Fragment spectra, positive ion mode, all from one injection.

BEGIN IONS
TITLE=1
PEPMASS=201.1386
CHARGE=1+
84.081 47 C5H10N+
86.097 49 C5H12N+
130.065 41 C9H8N+ (loss of C4H9N)
156.081 139 C11H10N+ (loss of C2H7N)
184.112 999 C13H14N+ (loss of NH3)
201.139 283 precursor
END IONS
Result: C13H17N2+; most likely C13H16N2 as [M+H]+. No structure assigned. Confidence 0.91. Eluted at 123 s.
Structure candidates for C13H16N2 [M+H]+, most likely first: 3-piperidin-2-yl-1H-indole, c1ccc2c(C3CCCCN3)c[nH]c2c1: 6%; 1-(1H-indol-3-yl)cyclopentan-1-amine, NC1(c2c[nH]c3ccccc23)CCCC1: 4%; something else: 90%

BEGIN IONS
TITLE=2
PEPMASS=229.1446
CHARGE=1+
112.087 264 C5H10N3+
143.086 47 C11H11+ (loss of C2H6N4)
151.040 39
155.074 38
170.097 760 C12H12N+ (loss of CH5N3)
181.097 66
187.087 94
229.146 999 precursor
END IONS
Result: C13H17N4+; most likely C13H16N4 as [M+H]+. No structure assigned. Confidence 0.85. Eluted at 138 s.

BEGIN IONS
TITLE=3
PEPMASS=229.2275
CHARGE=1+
86.097 870 C5H12N+ (piece *CCCCCN)
103.123 84 C5H15N2+ (piece *NCCCCCN)
127.112 98 C8H15O+ (piece *C(=O)CCCCCCC)
212.201 414 C13H26NO+ (loss of NH3)
229.228 999 precursor
END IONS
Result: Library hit: CCCCCCCC(=O)NCCCCCN; C13H28N2O; [M+H]+. Eluted at 165 s.

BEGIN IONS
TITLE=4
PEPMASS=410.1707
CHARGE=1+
91.054 72 C7H7+
120.081 999 C8H10N+
130.065 123 C9H8N+
157.076 52 C10H9N2+
166.086 314 C9H12NO2+
175.087 168 C10H11N2O+
203.082 480 C11H11N2O2+
245.092 762 C13H13N2O3+
END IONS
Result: C22H24N3O5+; most likely C22H23N3O5 as [M+H]+. No structure assigned. Confidence 0.81. Eluted at 172 s.
Structure candidates for C22H23N3O5 [M+H]+, most likely first: O=C(CC1NC(=O)C(Cc2ccccc2)NC1=O)NC(Cc1ccccc1)C(=O)O (in silico): 17%; something else: 83%

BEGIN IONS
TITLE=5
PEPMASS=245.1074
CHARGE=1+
85.970 9
86.097 13
148.022 7
155.061 45 C10H7N2+ (loss of C7H6)
160.021 11
199.033 28
217.089 25 C16H11N+•
218.097 182 C16H12N+ (loss of HCN)
243.092 10
245.107 999 precursor
END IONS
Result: C17H13N2+; most likely C17H12N2 as [M+H]+. No structure assigned. Confidence 0.91. Eluted at 189 s.

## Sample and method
Source: Homo sapiens
MS platform: Q Exactive
Study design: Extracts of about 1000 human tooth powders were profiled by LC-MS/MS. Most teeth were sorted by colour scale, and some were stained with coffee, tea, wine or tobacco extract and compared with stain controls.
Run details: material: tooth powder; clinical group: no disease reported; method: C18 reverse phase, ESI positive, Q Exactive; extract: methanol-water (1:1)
Data set: phase2 1000 teeth
Keywords: Teeth, Stains
Accession: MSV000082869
